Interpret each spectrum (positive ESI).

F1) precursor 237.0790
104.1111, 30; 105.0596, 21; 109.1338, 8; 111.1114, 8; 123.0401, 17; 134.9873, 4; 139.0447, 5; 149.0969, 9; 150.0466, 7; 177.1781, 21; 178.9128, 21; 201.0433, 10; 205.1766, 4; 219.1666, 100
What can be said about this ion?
Unassigned. Eluted at 505 s.

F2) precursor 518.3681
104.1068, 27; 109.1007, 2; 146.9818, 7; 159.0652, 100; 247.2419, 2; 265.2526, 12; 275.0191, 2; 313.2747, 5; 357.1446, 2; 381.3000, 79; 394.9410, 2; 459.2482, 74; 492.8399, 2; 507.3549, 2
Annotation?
The ion is C27H52NO8+. Eluted at 520 s.
Peak formulas, by exact mass: 159.0652 = C7H11O4+; 265.2526 = C18H33O+; 313.2747 = C19H37O3+; 381.3000 = C23H41O4+

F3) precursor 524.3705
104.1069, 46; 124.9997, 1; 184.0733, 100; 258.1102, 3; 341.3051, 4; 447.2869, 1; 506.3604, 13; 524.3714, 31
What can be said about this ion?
[M+H]+ of LPC 18:0, C26H54NO7P (rule-based lipid annotation). Eluted at 542 s.
Peak formulas, by exact mass: 104.1069 = C5H14NO+; 184.0733 = C5H15NO4P+; 506.3604 = C26H53NO6P+ loss of H2O; 524.3714 = precursor

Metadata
Species: Homo sapiens
Mass spectrometer: LTQ Velos ETD
Preparation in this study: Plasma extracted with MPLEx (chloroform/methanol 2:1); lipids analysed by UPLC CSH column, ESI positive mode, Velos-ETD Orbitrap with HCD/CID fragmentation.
Material: blood plasma
Method: LC-MS/MS lipidomics, positive mode
Clinical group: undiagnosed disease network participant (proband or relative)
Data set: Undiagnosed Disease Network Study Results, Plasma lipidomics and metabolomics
